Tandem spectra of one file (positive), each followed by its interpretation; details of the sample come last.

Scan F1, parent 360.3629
> 57.070 1
> 58.066 22 (C3H8N+)
> 91.054 55 (C7H7+)
> 92.058 4
> 105.034 3
> 111.044 12
> 112.047 1
> 129.055 2
> 163.075 7
> 164.079 1
> 171.065 3
> 268.300 27 (C18H38N+ (C7H8 lost))
> 269.303 5
> 360.363 100 (C25H46N+ precursor)
Cetalkonium, CCCCCCCCCCCCCCCC[N+](C)(C)Cc1ccccc1 or a close isomer (C25H46N, [M]+). Eluted at 5.7 min.
Candidates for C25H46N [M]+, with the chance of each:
  90% Cetalkonium, CCCCCCCCCCCCCCCC[N+](C)(C)Cc1ccccc1
  10% not listed

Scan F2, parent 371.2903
> 57.070 12 (C4H9+)
> 69.070 3
> 71.086 11 (C5H11+)
> 72.081 3
> 81.070 3
> 93.070 3
> 95.086 6 (C7H11+)
> 109.101 7 (C8H13+)
> 119.086 10 (C9H11+)
> 121.101 7 (C9H13+)
> 136.112 22 (C9H14N+)
> 137.096 10 (C9H13O+)
> 155.107 35 (C9H15O2+)
> 163.076 3
> 164.107 16 (C10H14NO+)
> 182.118 100 (C10H16NO2+)
> 183.066 3
> 183.121 12
> 200.128 44 (C10H18NO3+)
> 201.132 4
> 212.237 4 (C14H30N+)
> 223.116 4
> 230.248 6 (C14H32NO+)
> 242.139 6 (C12H20NO4+)
> 283.263 5 (C18H35O2+ (C2H4N2O2 lost))
> 309.280 5
> 310.283 3
> 312.254 4
Ion C20H39N2O4+, likely [M+NH4]+ of C20H35NO4; structure open. Class: Fatty Acyls. Eluted at 5.5 min.

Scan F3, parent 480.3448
> 57.034 2
> 57.070 3
> 60.081 5 (C3H10N+)
> 62.060 4 (C2H8NO+)
> 69.070 1
> 71.073 1
> 71.086 3
> 81.070 1
> 83.086 2
> 85.101 1
> 86.097 34 (C5H12N+)
> 87.100 2
> 89.060 4
> 95.086 2
> 97.101 1
> 104.107 100 (C5H14NO+)
> 105.110 3
> 109.101 1
> 125.000 17 (C2H6O4P+)
> 133.086 2
> 155.010 1
> 181.026 11 (C5H10O5P+)
> 184.073 24 (C5H15NO4P+)
> 185.077 1
> 240.100 7 (C8H19NO5P+)
> 339.290 5 (C21H39O3+)
> 341.305 11 (C21H41O3+)
> 480.345 16 (C24H51NO6P+ precursor)
Composition C24H51NO6P+; not identified further. Class: Glycerophospholipids. Eluted at 5.2 min.

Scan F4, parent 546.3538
> 57.070 3 (C4H9+)
> 60.081 2 (C3H10N+)
> 69.070 1
> 71.073 2
> 71.086 4 (C5H11+)
> 81.070 1 (C6H9+)
> 85.101 2 (C6H13+)
> 86.097 21 (C5H12N+)
> 89.060 6
> 95.086 2 (C7H11+)
> 104.107 100 (C5H14NO+)
> 105.110 5
> 121.065 1
> 133.086 3
> 146.982 23 (C2H5NaO4P+)
> 341.306 5 (C21H41O3+)
> 342.309 1
> 487.280 13 (C23H45NaO7P+ (C3H9N lost))
> 488.283 3
> 546.353 2 (C26H54NNaO7P+ precursor)
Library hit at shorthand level: LPC 18:0 | C26H54NO7P | [M+Na]+. Belongs to lysophosphatidylcholine. Eluted at 5.4 min.

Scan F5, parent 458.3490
> 57.070 24 (C4H9+)
> 71.086 46 (C5H11+)
> 85.101 28 (C6H13+)
> 87.044 7 (C4H7O2+)
> 89.060 100
> 93.070 14 (C7H9+)
> 95.086 9 (C7H11+)
> 119.086 13 (C9H11+)
> 121.065 73 (C8H9O+)
> 133.086 65
> 145.101 7 (C11H13+)
> 147.080 8 (C10H11O+)
> 162.128 9 (C11H16N+)
> 163.112 10 (C11H15O+)
> 165.091 41 (C10H13O2+)
> 181.122 29 (C11H17O2+)
> 182.126 9
> 208.133 49 (C12H18NO2+)
> 209.117 30 (C12H17O3+)
> 209.137 8
> 226.144 55 (C12H20NO3+)
> 227.148 7
> 247.206 10 (C17H27O+)
> 268.155 15
> 291.232 15
> 315.180 59 (C16H27O6+)
> 316.184 12
> 441.321 10 (C25H45O6+ (NH3 lost))
Composition C25H48NO6+; not identified further. Class: Benzene and substituted derivatives. Eluted at 5.7 min.

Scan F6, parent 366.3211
> 55.055 1
> 57.070 27 (C4H9+)
> 71.086 21 (C5H11+)
> 72.089 1
> 73.065 3
> 83.086 2
> 85.065 2
> 85.101 17 (C6H13+)
> 89.060 100
> 90.063 4
> 97.101 3
> 99.117 2
> 107.070 5 (C4H11O3+)
> 117.091 1
> 123.117 1
> 125.108 4
> 133.086 34
> 134.089 2
> 151.097 6 (C6H15O4+)
> 171.113 8
> 177.112 8
> 195.123 29 (C8H19O5+)
> 196.126 3
> 243.233 2
> 255.171 2
> 283.238 3
> 349.295 26 (C19H41O5+ (NH3 lost))
> 350.299 6
Ion C19H44NO5+, likely [M+NH4]+ of C19H40O5; structure open. Class: Organooxygen compounds. Eluted at 5.6 min.
Candidates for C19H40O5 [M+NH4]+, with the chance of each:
  50% 2-[2-[2-(2-undecoxyethoxy)ethoxy]ethoxy]ethanol, CCCCCCCCCCCOCCOCCOCCOCCO
  4% 2-[2-[2-[2-(9-methyldecoxy)ethoxy]ethoxy]ethoxy]ethanol, CC(C)CCCCCCCCOCCOCCOCCOCCO
  46% not listed

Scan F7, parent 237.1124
> 55.935 6
> 57.070 32 (C4H9+)
> 83.049 10 (C5H7O+)
> 90.977 19
> 105.034 14 (C7H5O+)
> 107.049 6 (C7H7O+)
> 111.044 43 (C6H7O2+)
> 111.080 15 (C7H11O+)
> 125.023 8 (C6H5O3+)
> 125.060 14 (C7H9O2+)
> 135.044 13 (C8H7O2+)
> 146.060 6
> 149.096 10 (C10H13O+ (C3H4O3 lost))
> 153.055 51 (C8H9O3+ (C5H8O lost))
> 163.039 13 (C9H7O3+ (C4H10O lost))
> 163.076 18 (C10H11O2+ (C3H6O2 lost))
> 163.112 8 (C11H15O+ (C2H2O3 lost))
> 172.978 14
> 181.050 71 (C9H9O4+ (C4H8 lost))
> 181.123 14 (C11H17O2+ (C2O2 lost))
> 183.912 7
> 191.107 31 (C12H15O2+ (CH2O2 lost))
> 195.102 17 (C11H15O3+ (C2H2O lost))
> 209.117 100 (C12H17O3+ (CO lost))
> 210.120 12
> 213.923 16
> 219.102 20 (C13H15O3+ (H2O lost))
> 237.112 69 (C13H17O4+ precursor)
Composition C13H17O4+; not identified further. Eluted at 5.4 min.

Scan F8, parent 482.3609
> 57.070 5 (C4H9+)
> 60.081 4 (C3H10N+)
> 62.061 2
> 71.086 7 (C5H11+)
> 83.086 1
> 85.101 5 (C6H13+)
> 86.097 12 (C5H12N+)
> 89.060 18
> 104.107 100 (C5H14NO+)
> 105.110 5
> 125.000 7 (C2H6O4P+)
> 133.086 9
> 177.112 2
> 184.073 13 (C5H15NO4P+)
> 341.305 6
> 482.361 5 (C24H53NO6P+ precursor)
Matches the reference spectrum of LPC O-16:0: C24H52NO6P, ion [M+H]+. The spectrum gives chain length, not branching or attachment site. Eluted at 5.2 min.

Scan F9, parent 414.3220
> 57.070 23 (C4H9+)
> 71.086 48 (C5H11+)
> 85.101 28 (C6H13+)
> 89.060 69
> 93.070 15 (C7H9+)
> 95.049 7 (C6H7O+)
> 97.065 9 (C6H9O+)
> 119.086 46 (C9H11+)
> 120.089 6
> 121.065 87 (C8H9O+)
> 122.069 6
> 123.081 6 (C8H11O+)
> 133.065 55 (C9H9O+)
> 133.086 32
> 133.101 6 (C10H13+)
> 134.068 6
> 135.080 7 (C9H11O+)
> 147.081 9 (C10H11O+)
> 150.055 10 (C8H8NO2+)
> 165.091 46 (C10H13O2+)
> 166.095 6
> 174.787 6
> 209.117 15 (C12H17O3+)
> 247.206 7
> 271.154 100 (C14H23O5+)
> 272.158 24
> 397.295 8 (C23H41O5+ (NH3 lost))
> 399.335 6
Composition C23H44NO5+; not identified further. Eluted at 5.7 min.

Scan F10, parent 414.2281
> 69.034 3
> 83.049 2
> 85.029 4
> 87.044 1
> 89.060 2
> 91.891 1
> 95.049 1
> 107.086 5 (C8H11+)
> 111.044 2
> 119.086 100 (C9H11+)
> 120.089 10
> 129.055 3
> 133.065 4 (C9H9O+)
> 135.081 17 (C9H11O+)
> 136.084 1
> 159.117 2
> 199.112 1
> 263.128 4 (C15H19O4+)
> 297.279 2
Composition C24H32NO5+; not identified further. Eluted at 5.4 min.

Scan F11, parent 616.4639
> 55.055 1 (C4H7+)
> 57.070 21 (C4H9+)
> 71.086 23 (C5H11+)
> 72.089 2
> 73.065 6 (C4H9O+)
> 83.086 5 (C6H11+)
> 85.101 22 (C6H13+)
> 87.044 7 (C4H7O2+)
> 89.060 100 (C4H9O2+)
> 90.063 5
> 99.117 2 (C7H15+)
> 117.091 7 (C6H13O2+)
> 133.086 44 (C6H13O3+)
> 134.089 4
> 138.022 1
> 141.164 2
> 161.117 1 (C8H17O3+)
> 177.112 8 (C8H17O4+)
> 229.216 3 (C14H29O2+)
> 260.327 2
> 273.243 3 (C16H33O3+)
> 285.970 2
> 326.003 1
> 336.776 2
> 372.275 2
> 573.241 2
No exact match. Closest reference: Polidocanol, CCCCCCCCCCCCOCCOCCOCCOCCOCCOCCOCCOCCOCCO ([M+NH4]+ 600.4681), shifted by +15.9949 (+O). That gives C30H62O11 ([M+NH4]+). Likely change: an extra oxygen (hydroxylated or oxidized form). The scaffold is a hypothesis. Eluted at 5.2 min.

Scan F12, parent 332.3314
> 57.070 1
> 58.066 20 (C3H8N+)
> 59.069 1
> 71.086 1
> 89.060 1
> 91.054 49 (C7H7+)
> 92.058 4
> 105.034 1
> 149.060 11
> 150.063 1
> 240.269 26 (C16H34N+ (C7H8 lost))
> 241.272 5
> 332.331 100 (C23H42N+ precursor)
Benzyl-dimethyl-tetradecylammonium, CCCCCCCCCCCCCC[N+](C)(C)Cc1ccccc1 or a close isomer (C23H42N, [M]+). Class: Benzene and substituted derivatives. Eluted at 5.4 min.
Candidates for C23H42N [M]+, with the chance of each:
  96% Benzyl-dimethyl-tetradecylammonium, CCCCCCCCCCCCCC[N+](C)(C)Cc1ccccc1
  4% not listed

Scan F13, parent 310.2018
> 57.070 7 (C4H9+)
> 69.070 2
> 91.891 1
> 95.086 2
> 99.080 1
> 101.023 2
> 107.049 2
> 109.101 2
> 123.117 1
> 135.044 4 (C8H7O2+)
> 137.096 2
> 149.096 2
> 149.133 3
> 159.081 3
> 161.096 2
> 173.096 2
> 181.050 2
> 181.086 2
> 191.107 4
> 219.102 5
> 229.159 1
> 237.112 15 (C13H17O4+ (C4H11N lost))
> 238.116 2
> 247.170 2
> 251.128 2
> 275.164 3
> 293.175 100 (C17H25O4+ (NH3 lost))
> 294.178 20
Composition C17H28NO4+; not identified further. Possibly formed in the source. Eluted at 5.4 min.

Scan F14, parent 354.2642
> 57.070 23 (C4H9+)
> 71.086 29 (C5H11+)
> 109.101 16 (C8H13+)
> 119.086 7 (C9H11+)
> 136.112 12 (C9H14N+)
> 137.096 14 (C9H13O+)
> 147.081 5 (C10H11O+)
> 154.123 10 (C9H16NO+)
> 164.107 8 (C10H14NO+)
> 165.091 20 (C10H13O2+)
> 178.123 8 (C11H16NO+)
> 180.102 19 (C10H14NO2+)
> 182.118 93 (C10H16NO2+)
> 183.102 20 (C10H15O3+)
> 183.121 10
> 196.133 6 (C11H18NO2+)
> 200.128 100 (C10H18NO3+)
> 201.132 12
> 206.118 11
> 208.097 37
> 224.128 37 (C12H18NO3+)
> 226.108 10 (C11H16NO4+)
> 242.139 43 (C12H20NO4+)
> 243.142 7
> 294.243 14 (C18H32NO2+ (C2H4O2 lost))
> 312.254 72 (C18H34NO3+ (C2H2O lost))
> 313.257 16
> 354.264 38 (C20H36NO4+ precursor)
Composition C20H36NO4+; not identified further. Eluted at 5.3 min.

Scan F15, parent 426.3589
> 57.034 1
> 57.070 3
> 60.081 14 (C3H10N+)
> 69.070 1
> 71.086 3
> 74.097 2
> 77.032 1
> 79.103 1
> 81.070 2
> 83.086 2
> 85.029 100 (C4H5O2+)
> 86.032 3
> 89.060 3
> 95.049 1
> 95.086 3
> 97.101 2
> 105.848 1
> 107.085 1
> 109.101 3
> 119.086 4 (C9H11+)
> 121.101 1
> 150.919 1
> 199.845 1
> 265.253 2
> 316.885 1
> 326.306 2
> 354.889 1
> 426.358 27 (C25H48NO4+ precursor)
Composition C25H48NO4+; not identified further. Class: Fatty Acyls. Eluted at 5.3 min.

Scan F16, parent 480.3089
> 55.055 3
> 57.070 4 (C4H9+)
> 60.081 5 (C3H10N+)
> 62.061 21 (C2H8NO+)
> 67.055 4
> 69.070 4 (C5H9+)
> 71.086 4
> 81.070 5 (C6H9+)
> 83.086 5 (C6H11+)
> 86.097 17 (C5H12N+)
> 89.060 2
> 95.086 7 (C7H11+)
> 97.101 7 (C7H13+)
> 104.107 100 (C5H14NO+)
> 109.101 3
> 121.101 2
> 125.000 9 (C2H6O4P+)
> 135.117 3
> 155.010 7 (C3H8O5P+)
> 181.026 4
> 184.073 16 (C5H15NO4P+)
> 216.063 3
> 240.099 3
> 265.253 3
> 308.295 6 (C20H38NO+)
> 339.290 57 (C21H39O3+)
> 340.293 13
> 341.306 5 (C21H41O3+)
Composition C23H47NO7P+; not identified further. Eluted at 5.2 min.

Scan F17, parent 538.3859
> 57.070 2
> 60.081 5 (C3H10N+)
> 67.956 1
> 86.097 16 (C5H12N+)
> 104.107 67 (C5H14NO+)
> 105.111 3
> 120.838 1
> 125.000 5 (C2H6O4P+)
> 153.849 1
> 184.074 100 (C5H15NO4P+)
> 185.076 3
> 206.961 2
> 235.916 2
> 245.165 2
> 289.192 3
> 307.202 2
> 317.150 4
> 318.154 2
> 321.181 4
> 335.160 2
> 395.255 2
> 416.282 2
[M+H]+ of LPC 19:0, C27H56NO7P (rule-based lipid annotation). Eluted at 5.7 min.

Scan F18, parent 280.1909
> 55.055 1
> 57.070 1
> 67.055 1
> 69.070 1
> 81.070 1
> 95.086 2 (C7H11+)
> 109.101 2 (C8H13+)
> 121.101 1
> 133.065 1
> 137.096 1
> 149.024 3 (C8H5O3+)
> 150.027 1
> 165.091 1 (C10H13O2+)
> 178.123 1 (C11H16NO+)
> 195.089 1
> 224.128 30 (C12H18NO3+ (C4H8 lost))
> 225.102 1
> 225.132 4
> 280.191 100 (C16H26NO3+ precursor)
Ion C16H26NO3+, likely [M+H]+ of C16H25NO3; structure open. Eluted at 5.2 min.

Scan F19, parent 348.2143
> 57.070 20 (C4H9+)
> 69.070 2 (C5H9+)
> 71.086 20 (C5H11+)
> 81.070 1
> 83.086 2 (C6H11+)
> 85.065 1
> 85.101 12 (C6H13+)
> 89.060 28
> 90.063 1
> 90.977 1
> 97.101 2 (C7H13+)
> 99.117 1 (C7H15+)
> 107.070 2 (C4H11O3+)
> 111.117 2 (C8H15+)
> 113.133 1
> 123.117 1
> 125.133 1
> 133.086 10
> 151.097 23 (C6H15O4+)
> 177.112 1
> 195.123 2
> 233.190 1 (C16H25O+)
> 292.153 1
> 331.284 1
> 333.300 4
> 348.215 100 (C18H31NNaO4+ precursor)
Ion C18H31NNaO4+, likely [M+Na]+ of C18H31NO4; structure open. This ion alone may not settle the call. Eluted at 5.5 min.

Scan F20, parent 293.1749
> 57.070 17 (C4H9+)
> 101.024 3 (C4H5O3+)
> 107.086 4 (C8H11+)
> 109.101 2
> 111.044 4 (C6H7O2+)
> 137.096 3 (C9H13O+)
> 149.096 3 (C10H13O+)
> 149.133 5 (C11H17+)
> 153.055 4 (C8H9O3+)
> 153.091 2
> 159.081 3 (C11H11O+)
> 161.096 6 (C11H13O+)
> 163.112 3 (C11H15O+)
> 165.055 3 (C9H9O3+)
> 173.096 4 (C12H13O+)
> 177.092 2 (C11H13O2+)
> 181.050 11 (C9H9O4+)
> 191.107 9 (C12H15O2+)
> 203.107 7 (C13H15O2+ (C4H10O2 lost))
> 209.117 13 (C12H17O3+ (C5H8O lost))
> 210.121 2
> 219.102 7 (C13H15O3+ (C4H10O lost))
> 221.117 16 (C13H17O3+ (C4H8O lost))
> 237.112 51 (C13H17O4+ (C4H8 lost))
> 238.116 6
> 247.170 2
> 251.128 7 (C14H19O4+ (C3H6 lost))
> 293.175 100 (C17H25O4+ precursor)
Composition C17H25O4+; not identified further. Eluted at 5.3 min.

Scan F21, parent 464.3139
> 55.055 6 (C4H7+)
> 57.070 6 (C4H9+)
> 58.066 7 (C3H8N+)
> 67.055 6 (C5H7+)
> 69.070 6 (C5H9+)
> 72.081 7 (C4H10N+)
> 81.070 11 (C6H9+)
> 83.086 10 (C6H11+)
> 84.081 14 (C5H10N+)
> 89.060 6
> 93.070 5 (C7H9+)
> 95.086 11 (C7H11+)
> 97.101 5 (C7H13+)
> 98.984 9 (H4O4P+)
> 109.101 9 (C8H13+)
> 133.086 6
> 142.027 5 (C2H9NO4P+)
> 155.010 13 (C3H8O5P+)
> 173.021 7 (C3H10O6P+)
> 192.138 4 (C12H18NO+)
> 238.144 5 (C13H20NO3+)
> 292.300 100 (C20H38N+)
> 293.303 26
> 310.311 61 (C20H40NO+)
> 311.315 14
> 390.278 7 (C20H41NO4P+ (C3H6O2 lost))
> 446.302 18 (C23H45NO5P+ (H2O lost))
> 464.314 17 (C23H47NO6P+ precursor)
Ion C23H47NO6P+, likely [M+H]+ of C23H46NO6P; structure open. Class: Glycerophospholipids. Eluted at 5.3 min.
Candidates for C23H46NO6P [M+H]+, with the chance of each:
  13% CCCCCC=CCC=CCCCCCCCCNCCOP(=O)(O)OCC(O)CO (in silico)
  87% not listed

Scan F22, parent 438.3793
> 57.070 50 (C4H9+)
> 58.074 2
> 69.070 5 (C5H9+)
> 71.086 54 (C5H11+)
> 72.089 2
> 73.065 3
> 83.086 2
> 85.101 34 (C6H13+)
> 86.105 2
> 87.044 4
> 89.060 100
> 90.063 4
> 97.101 2
> 99.117 3
> 111.117 3
> 113.132 3
> 133.086 64
> 134.089 4
> 151.097 5 (C6H15O4+)
> 177.112 10
> 195.123 4
> 225.124 2
> 239.149 34 (C10H23O6+)
> 240.153 4
> 283.264 5
> 340.322 7 (C21H42NO2+ (C2H10O4 lost))
> 421.353 14 (C23H49O6+ (NH3 lost))
> 422.356 5
Ion C23H52NO6+, likely [M+NH4]+ of C23H48O6; structure open. Class: Organooxygen compounds. Eluted at 5.5 min.
Candidates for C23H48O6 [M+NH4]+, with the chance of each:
  30% 2-[2-[2-[2-(2-tridecoxyethoxy)ethoxy]ethoxy]ethoxy]ethanol, CCCCCCCCCCCCCOCCOCCOCCOCCOCCO
  70% not listed

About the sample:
Organism: Mus musculus
MS platform: Q Exactive
Method: C18 positive mode DDA Q Exactive
Data set: Maternal Infant Mouse Antibiotics
